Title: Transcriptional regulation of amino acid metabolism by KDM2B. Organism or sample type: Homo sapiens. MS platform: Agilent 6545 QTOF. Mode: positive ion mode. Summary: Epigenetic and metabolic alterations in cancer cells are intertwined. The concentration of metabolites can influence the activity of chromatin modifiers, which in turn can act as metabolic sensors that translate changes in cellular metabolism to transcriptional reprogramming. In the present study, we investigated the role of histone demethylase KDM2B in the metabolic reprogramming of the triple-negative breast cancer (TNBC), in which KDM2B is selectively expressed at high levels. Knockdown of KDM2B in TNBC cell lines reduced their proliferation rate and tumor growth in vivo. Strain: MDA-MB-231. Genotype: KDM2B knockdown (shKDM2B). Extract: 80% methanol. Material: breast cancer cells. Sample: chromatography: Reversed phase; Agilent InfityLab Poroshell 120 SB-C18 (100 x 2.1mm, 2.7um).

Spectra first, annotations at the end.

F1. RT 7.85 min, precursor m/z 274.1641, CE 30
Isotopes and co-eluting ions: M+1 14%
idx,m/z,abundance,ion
1,239.1283,100,C13H19O4+ (H2O + NH3 lost)
2,193.1238,87,C12H17O2+ (CH7NO3 lost)
3,221.1171,81,C13H17O3+ (2 H2O + NH3 lost)
4,113.0602,72,C6H9O2+ (C7H15NO3 lost)
5,211.1337,65,C12H19O3+ (CH5NO2 lost)
6,111.0809,48,C7H11O+ (C6H13NO4 lost)
7,101.0602,38,C5H9O2+ (C8H15NO3 lost)
8,169.1223,25,C10H17O2+ (C3H7NO3 lost)
9,257.1377,18,
10,183.1380,18,C11H19O2+ (C2H5NO3 lost)
11,109.0658,16,C7H9O+ (C6H15NO4 lost)
12,175.1117,15,C12H15O+ (CH9NO4 lost)
13,203.1066,14,C13H15O2+ (H9NO3 lost)
14,151.1120,12,C10H15O+ (C3H9NO4 lost)
15,147.1178,10,C11H15+ (C2H9NO5 lost)
16,212.1384,7,
17,57.0709,6,C4H9+
18,165.0909,6,C10H13O2+ (C3H11NO3 lost)
19,90.9959,5,
20,252.0484,5,
21,123.0804,5,C8H11O+ (C5H13NO4 lost)
22,184.9495,4,
F2. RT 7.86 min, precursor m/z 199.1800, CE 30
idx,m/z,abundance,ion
1,74.0971,100,C4H12N+ (C7H11NO lost)
2,199.1804,60,C11H23N2O+ (precursor)
3,100.0760,30,C5H10NO+ (C6H13N lost)
4,69.0709,16,C5H9+ (C6H14N2O lost)
5,111.1174,11,C8H15+ (C3H8N2O lost)
6,139.0756,11,
7,106.9641,10,
8,167.0700,9,
9,72.0452,9,C3H6NO+ (C8H17N lost)
10,152.9701,8,
11,181.0867,8,
12,121.1011,8,C9H13+ (C2H10N2O lost)
13,83.0862,7,C6H11+ (C5H12N2O lost)
14,123.0804,7,
15,95.0863,6,C7H11+ (C4H12N2O lost)
16,153.0904,6,
17,71.0499,6,C4H7O+ (C7H16N2 lost)
18,93.0708,6,C7H9+ (C4H14N2O lost)
19,182.1547,6,C11H20NO+ (NH3 lost)
20,67.0552,5,C5H7+ (C6H16N2O lost)
21,81.0707,5,C6H9+ (C5H14N2O lost)
22,163.1485,5,
F3. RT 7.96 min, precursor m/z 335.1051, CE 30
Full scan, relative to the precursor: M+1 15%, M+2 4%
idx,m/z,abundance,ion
1,335.1087,100,C16H19N2O4S+ (precursor)
2,289.0994,8,
3,160.0429,6,C6H10NO2S+ (C10H9NO2 lost)
4,176.0713,5,C10H10NO2+ (C6H9NO2S lost)
5,128.0528,5,C6H10NS+
6,174.0593,3,C7H12NO2S+ (C9H7NO2 lost)
7,159.0910,1,
8,101.0603,1,
9,115.0765,1,
10,88.0763,1,
11,97.0654,1,
12,146.0641,1,C6H12NOS+ (C10H7NO3 lost)
13,290.1042,1,
14,100.0400,1,C4H6NO2+
15,330.1378,1,
16,237.0655,1,
17,89.9018,1,
F4. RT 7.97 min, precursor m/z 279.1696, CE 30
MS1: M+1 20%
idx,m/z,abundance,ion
1,120.0813,100,C8H10N+ (C7H13NO3 lost)
2,132.1018,4,C6H14NO2+ (C9H9NO lost)
3,121.0846,4,
4,86.0971,4,C5H12N+ (C10H11NO3 lost)
F5. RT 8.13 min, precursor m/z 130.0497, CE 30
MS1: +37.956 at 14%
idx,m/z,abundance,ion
1,84.0448,100,C4H6NO+ (CH2O2 lost)
2,130.0496,22,C5H8NO3+ (precursor)
3,86.0062,21,
4,70.0874,8,
5,88.0763,4,
F6. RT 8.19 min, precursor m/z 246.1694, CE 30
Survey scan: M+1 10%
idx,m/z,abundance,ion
1,111.1176,100,C8H15+ (C4H9NO4 lost)
2,211.0408,71,
3,169.0871,70,C9H13O3+ (C3H11NO lost)
4,193.1239,47,C12H17O2+ (2 H2O + NH3 lost)
5,147.1178,41,C11H15+ (CH9NO4 lost)
6,109.0658,35,C7H9O+ (C5H15NO3 lost)
7,107.0860,32,C8H11+ (C4H13NO4 lost)
8,113.0603,30,C6H9O2+ (C6H15NO2 lost)
9,183.9114,30,
10,188.0706,28,
11,97.0645,25,C6H9O+ (C6H15NO3 lost)
12,100.0760,24,
13,183.1027,23,C10H15O3+ (C2H9NO lost)
14,165.0909,23,C10H13O2+ (C2H11NO2 lost)
15,171.1027,22,C9H15O3+ (C3H9NO lost)
16,69.0707,19,C5H9+ (C7H15NO4 lost)
17,59.9627,19,
18,104.8951,19,
F7. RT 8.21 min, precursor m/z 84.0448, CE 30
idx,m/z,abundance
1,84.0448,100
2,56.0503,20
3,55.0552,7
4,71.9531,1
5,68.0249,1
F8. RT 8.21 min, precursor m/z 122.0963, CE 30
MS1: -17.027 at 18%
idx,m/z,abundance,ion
1,122.0969,100,C8H12N+ (precursor)
2,79.0550,2,C6H7+ (C2H5N lost)
3,80.0503,2,C5H6N+ (C3H6 lost)
4,90.9038,2,
5,113.0192,1,
6,81.0700,1,C6H9+ (C2H3N lost)
7,107.0733,1,C7H9N+•
8,106.8960,1,
9,79.8713,1,
10,98.0939,1,
F9. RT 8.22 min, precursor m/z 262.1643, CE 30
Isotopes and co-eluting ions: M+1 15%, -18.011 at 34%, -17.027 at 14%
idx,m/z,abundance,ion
1,127.0759,100,C7H11O2+ (C5H13NO3 lost)
2,99.0808,83,C6H11O+ (C6H13NO4 lost)
3,113.0603,74,C6H9O2+ (C6H15NO3 lost)
4,167.1069,56,C10H15O2+ (C2H9NO3 lost)
5,123.0804,51,C8H11O+ (C4H13NO4 lost)
6,169.0850,49,
7,111.0811,40,C7H11O+ (C5H13NO4 lost)
8,109.0658,39,C7H9O+ (C5H15NO4 lost)
9,227.1281,32,C12H19O4+ (H2O + NH3 lost)
10,192.9103,31,
11,121.1024,31,C9H13+ (C3H11NO5 lost)
12,171.7947,31,
13,117.0558,31,C5H9O3+ (C7H15NO2 lost)
14,149.0958,30,C10H13O+ (C2H11NO4 lost)
15,179.1176,30,
16,57.0709,30,C4H9+
17,86.0978,28,
18,234.7664,28,
19,231.0880,27,
20,97.0655,27,C6H9O+ (C6H15NO4 lost)
21,174.9009,26,
F10. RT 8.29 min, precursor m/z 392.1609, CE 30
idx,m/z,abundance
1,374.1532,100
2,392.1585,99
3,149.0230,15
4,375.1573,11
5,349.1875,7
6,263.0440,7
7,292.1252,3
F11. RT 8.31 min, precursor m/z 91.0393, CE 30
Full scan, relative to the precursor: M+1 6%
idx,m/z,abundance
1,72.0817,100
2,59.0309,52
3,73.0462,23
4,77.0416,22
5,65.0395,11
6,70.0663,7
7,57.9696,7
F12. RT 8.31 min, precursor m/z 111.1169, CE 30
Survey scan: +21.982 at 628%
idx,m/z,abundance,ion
1,69.0708,100,C5H9+ (C3H6 lost)
2,55.0554,55,C4H7+ (C4H8 lost)
3,83.0862,20,C6H11+ (C2H4 lost)
4,67.0552,11,C5H7+ (C3H8 lost)
5,93.0342,11,
6,89.0645,11,
7,86.8674,11,

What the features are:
F1 (274.1641): Likely formula C13H20O5 ([M+NH4]+, ion C13H24NO5+).
Structure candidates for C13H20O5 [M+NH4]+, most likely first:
  CC1CC(C)(C2OC(=O)C(C)C(O)C2C)OC1=O 0.37
  CC(=O)C1(C)CC2(O)CC(C)(C(C)=O)OC2(C)O1 0.08
  other 0.55
F2 (199.1800): Likely formula C11H22N2O ([M+H]+, ion C11H23N2O+).
Structure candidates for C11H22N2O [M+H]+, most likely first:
  3-cyclohexyl-1,1-diethylurea, CCN(CC)C(=O)NC1CCCCC1 0.16
  other 0.84
F3 (335.1051): Neutral formula C16H18N2O4S ([M+H]+); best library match Penicillin G, SMILES CC1(C)SC2C(NC(=O)Cc3ccccc3)C(=O)N2C1C(=O)O.
F4 (279.1696): H-Phe-Leu-OH, C15H22N2O3, [M+H]+, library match (level 2). SMILES c1ccccc1CC(N)C(=O)NC(CC(C)C)C(=O)O The isomer Phenylalanylisoleucine (CCC(C)C(NC(=O)C(N)Cc1ccccc1)C(=O)O) fits about as well.
F5 (130.0497): The ion is C5H8NO3+. May be an in-source fragment.
F6 (246.1694): The ion is C12H24NO4+.
F7 (84.0448): Unknown.
F8 (122.0963): The ion is C8H12N+.
F9 (262.1643): Likely formula C12H20O5 ([M+NH4]+, ion C12H24NO5+).
F10 (392.1609): Unknown.
F11 (91.0393): No annotation.
F12 (111.1169): The ion is C8H15+.
